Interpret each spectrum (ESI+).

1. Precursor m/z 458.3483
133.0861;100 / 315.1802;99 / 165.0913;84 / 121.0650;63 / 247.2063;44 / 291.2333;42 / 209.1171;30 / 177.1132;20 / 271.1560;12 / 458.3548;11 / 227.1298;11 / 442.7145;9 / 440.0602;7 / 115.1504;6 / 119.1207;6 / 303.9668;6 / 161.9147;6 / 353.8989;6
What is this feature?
Ion C25H48NO6+, likely [M+NH4]+ of C25H44O6; structure open. Class: Benzene and substituted derivatives. Confidence 0.99. Retention time: 7.4 min.
Chance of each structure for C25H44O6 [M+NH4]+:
  CCCCCCC(C)(C)c1ccc(OCCOCCOCCOCCOCCO)cc1, p=0.43
  CCCCCCCCCc1ccc(OCCOCCOCCOCCOCCO)cc1, p=0.11
  CCCCCC(C)(CC)c1ccc(OCCOCCOCCOCCOCCO)cc1, p=0.04
  CCC(C)CCC(CC)c1ccc(OCCOCCOCCOCCOCCO)cc1, p=0.04
  none of these, p=0.38
Peak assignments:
  121.0650 C8H9O+
  165.0913 C10H13O2+
  209.1171 C12H17O3+
  227.1298 C15H17NO+•
  247.2063 C17H27O+
  315.1802 C16H27O6+

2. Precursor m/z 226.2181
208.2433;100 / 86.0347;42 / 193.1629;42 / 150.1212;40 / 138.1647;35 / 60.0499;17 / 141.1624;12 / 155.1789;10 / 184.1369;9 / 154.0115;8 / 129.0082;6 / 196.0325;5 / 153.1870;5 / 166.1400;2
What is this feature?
No confident match or formula. Retention time: 4.5 min.

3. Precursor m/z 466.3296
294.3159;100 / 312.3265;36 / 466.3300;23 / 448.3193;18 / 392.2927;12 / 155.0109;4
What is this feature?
Ion C23H49NO6P+, likely [M+H]+ of C23H48NO6P; structure open. Class: Glycerophospholipids. Confidence 0.98. Retention time: 10.3 min.
Peak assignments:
  294.3159 C20H40N+
  312.3265 C20H42NO+
  392.2927 C20H43NO4P+ (loss of C3H6O2)
  448.3193 C23H47NO5P+ (loss of H2O)
  466.3300 precursor

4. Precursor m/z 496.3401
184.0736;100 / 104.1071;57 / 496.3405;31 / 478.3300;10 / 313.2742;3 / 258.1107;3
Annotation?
Fragments are those of a lysophosphatidylcholine. Mass fits LPC 16:0, C24H50NO7P, as [M+H]+. The spectrum gives chain length, not branching or attachment site. Retention time: 7.7 min.
Peak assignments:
  104.1071 C5H14NO+
  184.0736 C5H15NO4P+
  478.3300 C24H49NO6P+ (loss of H2O)
  496.3405 precursor

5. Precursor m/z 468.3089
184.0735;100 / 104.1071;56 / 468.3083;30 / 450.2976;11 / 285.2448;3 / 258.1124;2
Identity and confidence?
Lipid: LPC 14:0 (C22H46NO7P, [M+H]+). Branching and the place of the chain on the backbone are not determined. Retention time: 6.4 min.
Peak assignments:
  104.1071 C5H14NO+
  184.0735 C5H15NO4P+
  450.2976 C22H45NO6P+ (loss of H2O)
  468.3083 precursor

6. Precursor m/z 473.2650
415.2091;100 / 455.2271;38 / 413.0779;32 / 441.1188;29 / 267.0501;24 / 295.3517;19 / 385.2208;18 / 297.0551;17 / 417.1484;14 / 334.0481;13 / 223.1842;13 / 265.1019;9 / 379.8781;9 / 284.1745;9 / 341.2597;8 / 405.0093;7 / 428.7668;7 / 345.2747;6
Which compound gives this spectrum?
Unknown. Retention time: 4.2 min.

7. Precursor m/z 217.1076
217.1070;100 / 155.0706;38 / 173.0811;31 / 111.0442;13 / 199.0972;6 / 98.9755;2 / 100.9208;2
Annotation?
Formula only (level 4): C10H16O5, [M+H]+. Retention time: 3.6 min.
Peak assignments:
  111.0442 C6H7O2+
  155.0706 C8H11O3+ (loss of C2H6O2)
  173.0811 C8H13O4+ (loss of C2H4O)
  199.0972 C10H15O4+ (loss of H2O)
  217.1070 precursor

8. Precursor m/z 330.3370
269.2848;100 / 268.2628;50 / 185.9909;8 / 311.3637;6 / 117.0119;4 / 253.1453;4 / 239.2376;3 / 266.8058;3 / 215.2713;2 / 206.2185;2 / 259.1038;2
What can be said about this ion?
Ion formula C20H44NO2+; adduct and structure open. Confidence 0.99. Retention time: 8.0 min.
Chance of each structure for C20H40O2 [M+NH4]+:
  eicosanoate, CCCCCCCCCCCCCCCCCCCC(=O)O, p=0.30
  ethyl stearate, CCCCCCCCCCCCCCCCCC(=O)OCC, p=0.05
  none of these, p=0.65
Peak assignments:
  269.2848 C18H37O+ (loss of C2H7NO)

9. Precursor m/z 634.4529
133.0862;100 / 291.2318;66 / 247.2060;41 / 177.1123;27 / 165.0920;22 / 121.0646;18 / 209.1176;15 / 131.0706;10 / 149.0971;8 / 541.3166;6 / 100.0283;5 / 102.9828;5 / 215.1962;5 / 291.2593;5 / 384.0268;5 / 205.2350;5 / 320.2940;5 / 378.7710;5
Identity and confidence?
Nonoxynol-9, CCCCCCCCCc1ccc(OCCOCCOCCOCCOCCOCCOCCOCCOCCO)cc1 or a close isomer (C33H60O10, [M+NH4]+). Class: Phenol ethers. Confidence 0.98. Retention time: 6.1 min.
Chance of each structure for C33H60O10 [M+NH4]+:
  Nonoxynol-9, CCCCCCCCCc1ccc(OCCOCCOCCOCCOCCOCCOCCOCCOCCO)cc1, p=0.37
  CCC(C)CC(C)(CC)c1ccc(OCCOCCOCCOCCOCCOCCOCCOCCOCCO)cc1, p=0.06
  CCC(C)CCC(CC)c1ccc(OCCOCCOCCOCCOCCOCCOCCOCCOCCO)cc1, p=0.05
  CCCCCCC(C)(C)c1ccc(OCCOCCOCCOCCOCCOCCOCCOCCOCCO)cc1, p=0.04
  none of these, p=0.48
Peak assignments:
  121.0646 C8H9O+
  131.0706 C6H11O3+
  133.0862 C6H13O3+
  149.0971 C10H13O+
  165.0920 C10H13O2+
  177.1123 C8H17O4+
  209.1176 C12H17O3+
  247.2060 C17H27O+
  291.2318 C19H31O2+
  320.2940 C21H38NO+

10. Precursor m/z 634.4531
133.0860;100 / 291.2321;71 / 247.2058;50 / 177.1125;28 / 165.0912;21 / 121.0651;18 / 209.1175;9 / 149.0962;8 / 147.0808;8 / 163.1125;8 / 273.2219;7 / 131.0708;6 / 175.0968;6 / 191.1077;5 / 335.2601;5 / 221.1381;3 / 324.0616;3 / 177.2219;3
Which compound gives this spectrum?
Nonoxynol-9, CCCCCCCCCc1ccc(OCCOCCOCCOCCOCCOCCOCCOCCOCCO)cc1 or a close isomer (C33H60O10, [M+NH4]+). Class: Phenol ethers. Confidence 1.00. Retention time: 6.6 min.
Chance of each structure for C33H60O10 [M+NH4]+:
  Nonoxynol-9, CCCCCCCCCc1ccc(OCCOCCOCCOCCOCCOCCOCCOCCOCCO)cc1, p=0.38
  CCC(C)CC(C)(CC)c1ccc(OCCOCCOCCOCCOCCOCCOCCOCCOCCO)cc1, p=0.06
  CCC(C)CCC(CC)c1ccc(OCCOCCOCCOCCOCCOCCOCCOCCOCCO)cc1, p=0.05
  CCCCCCC(C)(C)c1ccc(OCCOCCOCCOCCOCCOCCOCCOCCOCCO)cc1, p=0.04
  none of these, p=0.47
Peak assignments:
  121.0651 C8H9O+
  131.0708 C6H11O3+
  133.0860 C6H13O3+
  147.0808 C10H11O+
  149.0962 C10H13O+
  163.1125 C11H15O+
  165.0912 C10H13O2+
  175.0968 C8H15O4+
  177.1125 C8H17O4+
  191.1077 C12H15O2+
  209.1175 C12H17O3+
  247.2058 C17H27O+
  273.2219 C19H29O+
  291.2321 C19H31O2+

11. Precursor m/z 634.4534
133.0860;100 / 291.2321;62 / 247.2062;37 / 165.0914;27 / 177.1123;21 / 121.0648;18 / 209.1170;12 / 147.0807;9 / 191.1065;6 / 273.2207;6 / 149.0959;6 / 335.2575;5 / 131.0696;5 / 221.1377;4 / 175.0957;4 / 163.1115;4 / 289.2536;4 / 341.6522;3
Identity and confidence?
Nonoxynol-9, CCCCCCCCCc1ccc(OCCOCCOCCOCCOCCOCCOCCOCCOCCO)cc1 or a close isomer (C33H60O10, [M+NH4]+). Class: Phenol ethers. Confidence 0.99. Retention time: 6.9 min.
Chance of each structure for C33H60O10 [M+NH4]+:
  Nonoxynol-9, CCCCCCCCCc1ccc(OCCOCCOCCOCCOCCOCCOCCOCCOCCO)cc1, p=0.38
  CCC(C)CC(C)(CC)c1ccc(OCCOCCOCCOCCOCCOCCOCCOCCOCCO)cc1, p=0.06
  CCC(C)CCC(CC)c1ccc(OCCOCCOCCOCCOCCOCCOCCOCCOCCO)cc1, p=0.05
  CCCCCCC(C)(C)c1ccc(OCCOCCOCCOCCOCCOCCOCCOCCOCCO)cc1, p=0.04
  none of these, p=0.47
Peak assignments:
  121.0648 C8H9O+
  131.0696 C6H11O3+
  133.0860 C6H13O3+
  147.0807 C10H11O+
  149.0959 C10H13O+
  165.0914 C10H13O2+
  177.1123 C8H17O4+
  191.1065 C12H15O2+
  209.1170 C12H17O3+
  221.1377 C10H21O5+
  247.2062 C17H27O+
  273.2207 C19H29O+
  291.2321 C19H31O2+
  335.2575 C21H35O3+

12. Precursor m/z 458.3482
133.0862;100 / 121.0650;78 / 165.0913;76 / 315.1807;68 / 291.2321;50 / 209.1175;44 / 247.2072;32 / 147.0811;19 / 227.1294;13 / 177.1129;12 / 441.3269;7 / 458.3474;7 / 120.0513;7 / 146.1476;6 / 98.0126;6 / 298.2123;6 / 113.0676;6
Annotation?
Ion C25H48NO6+, likely [M+NH4]+ of C25H44O6; structure open. Class: Benzene and substituted derivatives. Confidence 1.00. Retention time: 6.9 min.
Chance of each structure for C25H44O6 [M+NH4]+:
  CCCCCCC(C)(C)c1ccc(OCCOCCOCCOCCOCCO)cc1, p=0.43
  CCCCCCCCCc1ccc(OCCOCCOCCOCCOCCO)cc1, p=0.11
  CCCCCC(C)(CC)c1ccc(OCCOCCOCCOCCOCCO)cc1, p=0.04
  CCC(C)CCC(CC)c1ccc(OCCOCCOCCOCCOCCO)cc1, p=0.04
  none of these, p=0.38
Peak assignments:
  121.0650 C8H9O+
  147.0811 C10H11O+
  165.0913 C10H13O2+
  209.1175 C12H17O3+
  315.1807 C16H27O6+
  458.3474 precursor

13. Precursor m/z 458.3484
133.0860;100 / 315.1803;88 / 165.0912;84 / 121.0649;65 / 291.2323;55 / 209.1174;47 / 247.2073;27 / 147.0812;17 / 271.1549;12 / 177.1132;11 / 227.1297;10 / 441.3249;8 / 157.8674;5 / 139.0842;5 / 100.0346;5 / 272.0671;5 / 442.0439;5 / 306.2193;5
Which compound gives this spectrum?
Ion C25H48NO6+, likely [M+NH4]+ of C25H44O6; structure open. Class: Benzene and substituted derivatives. Confidence 1.00. Retention time: 7.3 min.
Chance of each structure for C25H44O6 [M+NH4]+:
  CCCCCCC(C)(C)c1ccc(OCCOCCOCCOCCOCCO)cc1, p=0.43
  CCCCCCCCCc1ccc(OCCOCCOCCOCCOCCO)cc1, p=0.11
  CCCCCC(C)(CC)c1ccc(OCCOCCOCCOCCOCCO)cc1, p=0.04
  CCC(C)CCC(CC)c1ccc(OCCOCCOCCOCCOCCO)cc1, p=0.04
  none of these, p=0.38
Peak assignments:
  121.0649 C8H9O+
  147.0812 C10H11O+
  165.0912 C10H13O2+
  209.1174 C12H17O3+
  271.1549 C14H23O5+
  315.1803 C16H27O6+

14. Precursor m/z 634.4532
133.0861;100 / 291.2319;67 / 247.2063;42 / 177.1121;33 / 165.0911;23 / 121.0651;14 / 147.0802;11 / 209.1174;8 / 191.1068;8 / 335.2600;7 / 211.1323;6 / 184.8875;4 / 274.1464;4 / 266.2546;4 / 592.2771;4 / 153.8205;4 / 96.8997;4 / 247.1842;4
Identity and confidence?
Nonoxynol-9, CCCCCCCCCc1ccc(OCCOCCOCCOCCOCCOCCOCCOCCOCCO)cc1 or a close isomer (C33H60O10, [M+NH4]+). Class: Phenol ethers. Confidence 0.99. Retention time: 6.5 min.
Chance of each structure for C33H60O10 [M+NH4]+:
  Nonoxynol-9, CCCCCCCCCc1ccc(OCCOCCOCCOCCOCCOCCOCCOCCOCCO)cc1, p=0.37
  CCC(C)CC(C)(CC)c1ccc(OCCOCCOCCOCCOCCOCCOCCOCCOCCO)cc1, p=0.06
  CCC(C)CCC(CC)c1ccc(OCCOCCOCCOCCOCCOCCOCCOCCOCCO)cc1, p=0.05
  CCCCCCC(C)(C)c1ccc(OCCOCCOCCOCCOCCOCCOCCOCCOCCO)cc1, p=0.04
  none of these, p=0.48
Peak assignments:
  121.0651 C8H9O+
  133.0861 C6H13O3+
  147.0802 C10H11O+
  165.0911 C10H13O2+
  177.1121 C8H17O4+
  191.1068 C12H15O2+
  209.1174 C12H17O3+
  211.1323 C12H19O3+
  247.2063 C17H27O+
  291.2319 C19H31O2+

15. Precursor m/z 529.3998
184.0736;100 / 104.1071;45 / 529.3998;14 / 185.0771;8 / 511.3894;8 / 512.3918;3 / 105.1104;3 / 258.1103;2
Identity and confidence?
Precursor ion composition C32H53N2O4+; no structure assigned. Retention time: 7.9 min.
Peak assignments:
  104.1071 C5H14NO+
  184.0736 C9H12O4+•
  511.3894 C32H51N2O3+ (loss of H2O)
  529.3998 precursor

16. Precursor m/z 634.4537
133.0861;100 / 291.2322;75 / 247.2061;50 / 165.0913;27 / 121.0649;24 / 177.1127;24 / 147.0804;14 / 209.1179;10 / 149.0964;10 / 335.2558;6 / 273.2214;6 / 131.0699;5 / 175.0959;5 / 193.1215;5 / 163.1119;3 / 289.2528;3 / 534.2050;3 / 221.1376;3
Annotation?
Nonoxynol-9, CCCCCCCCCc1ccc(OCCOCCOCCOCCOCCOCCOCCOCCOCCO)cc1 or a close isomer (C33H60O10, [M+NH4]+). Class: Phenol ethers. Confidence 1.00. Retention time: 7.1 min.
Chance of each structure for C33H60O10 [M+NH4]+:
  Nonoxynol-9, CCCCCCCCCc1ccc(OCCOCCOCCOCCOCCOCCOCCOCCOCCO)cc1, p=0.38
  CCC(C)CC(C)(CC)c1ccc(OCCOCCOCCOCCOCCOCCOCCOCCOCCO)cc1, p=0.06
  CCC(C)CCC(CC)c1ccc(OCCOCCOCCOCCOCCOCCOCCOCCOCCO)cc1, p=0.05
  CCCCCCC(C)(C)c1ccc(OCCOCCOCCOCCOCCOCCOCCOCCOCCO)cc1, p=0.04
  none of these, p=0.47
Peak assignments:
  121.0649 C8H9O+
  131.0699 C6H11O3+
  133.0861 C6H13O3+
  147.0804 C10H11O+
  149.0964 C10H13O+
  165.0913 C10H13O2+
  175.0959 C8H15O4+
  177.1127 C8H17O4+
  209.1179 C12H17O3+
  247.2061 C17H27O+
  273.2214 C19H29O+
  291.2322 C19H31O2+

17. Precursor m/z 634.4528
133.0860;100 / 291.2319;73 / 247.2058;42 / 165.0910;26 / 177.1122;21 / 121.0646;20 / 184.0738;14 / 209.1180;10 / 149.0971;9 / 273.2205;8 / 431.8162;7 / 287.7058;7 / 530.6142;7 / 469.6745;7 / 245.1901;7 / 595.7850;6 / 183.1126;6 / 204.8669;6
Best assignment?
Nonoxynol-9, CCCCCCCCCc1ccc(OCCOCCOCCOCCOCCOCCOCCOCCOCCO)cc1 or a close isomer (C33H60O10, [M+NH4]+). Confidence 0.96. Retention time: 9.1 min.
Chance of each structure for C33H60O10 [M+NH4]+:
  Nonoxynol-9, CCCCCCCCCc1ccc(OCCOCCOCCOCCOCCOCCOCCOCCOCCO)cc1, p=0.32
  CCC(C)CC(C)(CC)c1ccc(OCCOCCOCCOCCOCCOCCOCCOCCOCCO)cc1, p=0.06
  CCC(C)CCC(CC)c1ccc(OCCOCCOCCOCCOCCOCCOCCOCCOCCO)cc1, p=0.05
  CCCCCCC(C)(C)c1ccc(OCCOCCOCCOCCOCCOCCOCCOCCOCCO)cc1, p=0.04
  none of these, p=0.53
Peak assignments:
  121.0646 C8H9O+
  133.0860 C6H13O3+
  149.0971 C10H13O+
  165.0910 C10H13O2+
  177.1122 C8H17O4+
  184.0738 C9H12O4+•
  209.1180 C12H17O3+
  245.1901 C17H25O+
  247.2058 C17H27O+
  291.2319 C19H31O2+

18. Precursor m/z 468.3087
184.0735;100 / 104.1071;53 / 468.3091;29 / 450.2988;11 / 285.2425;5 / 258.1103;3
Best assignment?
LPC 14:0, C22H46NO7P, [M+H]+; lysophosphatidylcholine by its class-specific fragments. Retention time: 6.3 min.
Peak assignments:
  104.1071 C5H14NO+
  184.0735 C5H15NO4P+
  285.2425 C17H33O3+
  450.2988 C22H45NO6P+ (loss of H2O)
  468.3091 precursor

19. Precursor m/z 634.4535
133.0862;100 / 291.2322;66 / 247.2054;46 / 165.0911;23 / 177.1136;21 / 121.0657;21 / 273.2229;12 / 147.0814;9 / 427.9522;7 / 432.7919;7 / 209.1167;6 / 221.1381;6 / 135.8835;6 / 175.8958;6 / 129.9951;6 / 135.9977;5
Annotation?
Nonoxynol-9, CCCCCCCCCc1ccc(OCCOCCOCCOCCOCCOCCOCCOCCOCCO)cc1 or a close isomer (C33H60O10, [M+NH4]+). Class: Phenol ethers. Confidence 0.99. Retention time: 5.9 min.
Chance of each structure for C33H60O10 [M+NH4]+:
  Nonoxynol-9, CCCCCCCCCc1ccc(OCCOCCOCCOCCOCCOCCOCCOCCOCCO)cc1, p=0.37
  CCC(C)CC(C)(CC)c1ccc(OCCOCCOCCOCCOCCOCCOCCOCCOCCO)cc1, p=0.06
  CCC(C)CCC(CC)c1ccc(OCCOCCOCCOCCOCCOCCOCCOCCOCCO)cc1, p=0.05
  CCCCCCC(C)(C)c1ccc(OCCOCCOCCOCCOCCOCCOCCOCCOCCO)cc1, p=0.04
  none of these, p=0.48
Peak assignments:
  121.0657 C8H9O+
  133.0862 C6H13O3+
  147.0814 C10H11O+
  165.0911 C10H13O2+
  209.1167 C12H17O3+
  221.1381 C10H21O5+
  247.2054 C17H27O+
  291.2322 C19H31O2+

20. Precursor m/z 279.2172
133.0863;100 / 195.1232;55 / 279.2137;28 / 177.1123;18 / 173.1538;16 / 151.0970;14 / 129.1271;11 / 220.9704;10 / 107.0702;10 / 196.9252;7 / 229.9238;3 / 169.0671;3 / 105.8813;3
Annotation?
Ion C14H31O5+, likely [M+H]+ of C14H30O5; structure open. Class: Organooxygen compounds. Confidence 0.97. Retention time: 3.7 min.
Chance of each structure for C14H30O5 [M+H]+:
  2-[2-[2-(2-hexoxyethoxy)ethoxy]ethoxy]ethanol, CCCCCCOCCOCCOCCOCCO (in silico), p=0.13
  2-[2-[2-[2-(3-methylpentoxy)ethoxy]ethoxy]ethoxy]ethanol, CCC(C)CCOCCOCCOCCOCCO, p=0.06
  2-[2-[2-[2-(4-methylpentoxy)ethoxy]ethoxy]ethoxy]ethanol, CC(C)CCCOCCOCCOCCOCCO, p=0.03
  none of these, p=0.78
Peak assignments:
  107.0702 C4H11O3+
  129.1271 C8H17O+
  133.0863 C6H13O3+
  151.0970 C6H15O4+
  173.1538 C10H21O2+
  177.1123 C8H17O4+
  195.1232 C8H19O5+ (loss of C6H12)
  279.2137 precursor

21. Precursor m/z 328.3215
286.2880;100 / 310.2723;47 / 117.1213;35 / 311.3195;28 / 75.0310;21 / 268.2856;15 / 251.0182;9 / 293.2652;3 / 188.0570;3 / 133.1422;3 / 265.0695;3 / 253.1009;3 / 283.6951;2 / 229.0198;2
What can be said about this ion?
Ion formula C20H42NO2+; adduct and structure open. Confidence 0.91. Retention time: 10.8 min.
Chance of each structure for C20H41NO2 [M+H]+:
  N,N-Dimethylsphingosine, CCCCCCCCCCCCCC=CC(O)C(CO)N(C)C, p=0.05
  2-aminoicosanoic acid, CCCCCCCCCCCCCCCCCCC(N)C(=O)O, p=0.03
  none of these, p=0.92

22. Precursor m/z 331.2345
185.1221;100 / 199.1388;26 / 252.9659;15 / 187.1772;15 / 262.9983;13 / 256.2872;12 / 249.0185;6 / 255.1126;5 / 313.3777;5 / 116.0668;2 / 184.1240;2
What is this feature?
Not annotated. Retention time: 2.9 min.

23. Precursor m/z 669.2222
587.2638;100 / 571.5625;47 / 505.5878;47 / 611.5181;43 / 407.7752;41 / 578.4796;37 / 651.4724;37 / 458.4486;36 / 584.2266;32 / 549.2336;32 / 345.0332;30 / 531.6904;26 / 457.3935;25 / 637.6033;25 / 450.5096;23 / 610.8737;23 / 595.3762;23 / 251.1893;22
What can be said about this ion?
No confident match or formula. Retention time: 10.4 min.

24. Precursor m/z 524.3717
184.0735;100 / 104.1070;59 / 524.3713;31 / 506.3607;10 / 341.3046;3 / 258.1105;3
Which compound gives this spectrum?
Fragments are those of a lysophosphatidylcholine. Mass fits LPC 18:0, C26H54NO7P, as [M+H]+. Retention time: 9.2 min.
Peak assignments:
  104.1070 C5H14NO+
  184.0735 C5H15NO4P+
  506.3607 C26H53NO6P+ (loss of H2O)
  524.3713 precursor

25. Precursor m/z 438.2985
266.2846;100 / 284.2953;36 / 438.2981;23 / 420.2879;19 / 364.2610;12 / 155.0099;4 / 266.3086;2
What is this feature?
[M+H]+ of LPE O-16:1, C21H44NO6P; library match, given at the level the spectrum supports. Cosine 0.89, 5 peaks. Retention time: 8.7 min.
Peak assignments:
  155.0099 C3H8O5P+
  266.2846 C18H36N+
  284.2953 C18H38NO+
  364.2610 C18H39NO4P+ (loss of C3H6O2)
  420.2879 C21H43NO5P+ (loss of H2O)
  438.2981 precursor

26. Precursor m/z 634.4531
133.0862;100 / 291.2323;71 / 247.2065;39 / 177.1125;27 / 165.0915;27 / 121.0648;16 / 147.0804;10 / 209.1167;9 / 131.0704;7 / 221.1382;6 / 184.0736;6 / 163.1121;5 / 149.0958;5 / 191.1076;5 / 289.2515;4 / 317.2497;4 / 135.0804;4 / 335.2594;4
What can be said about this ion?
Nonoxynol-9, CCCCCCCCCc1ccc(OCCOCCOCCOCCOCCOCCOCCOCCOCCO)cc1 or a close isomer (C33H60O10, [M+NH4]+). Class: Phenol ethers. Confidence 0.99. Retention time: 7.5 min.
Chance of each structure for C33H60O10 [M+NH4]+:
  Nonoxynol-9, CCCCCCCCCc1ccc(OCCOCCOCCOCCOCCOCCOCCOCCOCCO)cc1, p=0.37
  CCC(C)CC(C)(CC)c1ccc(OCCOCCOCCOCCOCCOCCOCCOCCOCCO)cc1, p=0.06
  CCC(C)CCC(CC)c1ccc(OCCOCCOCCOCCOCCOCCOCCOCCOCCO)cc1, p=0.05
  CCCCCCC(C)(C)c1ccc(OCCOCCOCCOCCOCCOCCOCCOCCOCCO)cc1, p=0.04
  none of these, p=0.48
Peak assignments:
  121.0648 C8H9O+
  131.0704 C6H11O3+
  133.0862 C6H13O3+
  147.0804 C10H11O+
  149.0958 C10H13O+
  163.1121 C11H15O+
  165.0915 C10H13O2+
  177.1125 C8H17O4+
  191.1076 C12H15O2+
  209.1167 C12H17O3+
  221.1382 C10H21O5+
  247.2065 C17H27O+
  291.2323 C19H31O2+

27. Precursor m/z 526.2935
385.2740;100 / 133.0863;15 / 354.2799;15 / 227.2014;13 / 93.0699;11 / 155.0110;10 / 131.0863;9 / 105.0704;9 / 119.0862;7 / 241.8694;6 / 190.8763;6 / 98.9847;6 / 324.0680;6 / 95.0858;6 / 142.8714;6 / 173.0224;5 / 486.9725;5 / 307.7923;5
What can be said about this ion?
[M+H]+ of LPE 22:6, C27H44NO7P (rule-based lipid annotation). Double-bond position and branching are not determined. Retention time: 6.9 min.
Peak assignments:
  93.0699 C7H9+
  95.0858 C7H11+
  98.9847 H4O4P+
  105.0704 C8H9+
  119.0862 C9H11+
  131.0863 C10H11+
  155.0110 C3H8O5P+
  227.2014 C14H27O2+
  354.2799 C24H36NO+
  385.2740 C25H37O3+

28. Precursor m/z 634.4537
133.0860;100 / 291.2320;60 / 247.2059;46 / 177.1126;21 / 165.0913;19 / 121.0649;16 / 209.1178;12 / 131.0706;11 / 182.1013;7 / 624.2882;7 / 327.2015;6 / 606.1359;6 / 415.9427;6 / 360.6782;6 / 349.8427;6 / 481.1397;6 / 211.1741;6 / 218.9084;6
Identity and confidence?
Nonoxynol-9, CCCCCCCCCc1ccc(OCCOCCOCCOCCOCCOCCOCCOCCOCCO)cc1 or a close isomer (C33H60O10, [M+NH4]+). Class: Phenol ethers. Confidence 0.97. Retention time: 10.8 min.
Chance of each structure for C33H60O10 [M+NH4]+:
  Nonoxynol-9, CCCCCCCCCc1ccc(OCCOCCOCCOCCOCCOCCOCCOCCOCCO)cc1, p=0.32
  CCC(C)CC(C)(CC)c1ccc(OCCOCCOCCOCCOCCOCCOCCOCCOCCO)cc1, p=0.06
  CCC(C)CCC(CC)c1ccc(OCCOCCOCCOCCOCCOCCOCCOCCOCCO)cc1, p=0.05
  CCCCCCC(C)(C)c1ccc(OCCOCCOCCOCCOCCOCCOCCOCCOCCO)cc1, p=0.04
  none of these, p=0.53
Peak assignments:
  121.0649 C8H9O+
  131.0706 C6H11O3+
  133.0860 C6H13O3+
  165.0913 C10H13O2+
  177.1126 C8H17O4+
  209.1178 C12H17O3+
  247.2059 C17H27O+
  291.2320 C19H31O2+
  327.2015 C14H31O8+

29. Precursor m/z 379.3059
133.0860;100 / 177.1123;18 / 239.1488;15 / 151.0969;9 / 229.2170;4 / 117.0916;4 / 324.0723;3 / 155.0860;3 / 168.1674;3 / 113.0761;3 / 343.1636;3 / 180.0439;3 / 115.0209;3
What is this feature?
Ion formula C20H43O6+; adduct and structure open. Class: Organooxygen compounds. Confidence 1.00. Retention time: 6.3 min.
Peak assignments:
  133.0860 C6H13O3+
  151.0969 C6H15O4+
  177.1123 C8H17O4+
  239.1488 C10H23O6+

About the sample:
Sample origin: Homo sapiens
Mass spectrometer: LTQ Orbitrap Velos
Preparation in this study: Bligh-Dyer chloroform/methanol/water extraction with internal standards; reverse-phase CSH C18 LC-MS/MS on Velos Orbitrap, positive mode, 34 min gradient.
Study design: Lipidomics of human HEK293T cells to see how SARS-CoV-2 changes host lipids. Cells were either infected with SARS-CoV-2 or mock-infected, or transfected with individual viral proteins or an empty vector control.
Sample: time: 48 h; material: cells; strain: HEK293T; treatment: empty vector control (PLVX)
Dataset: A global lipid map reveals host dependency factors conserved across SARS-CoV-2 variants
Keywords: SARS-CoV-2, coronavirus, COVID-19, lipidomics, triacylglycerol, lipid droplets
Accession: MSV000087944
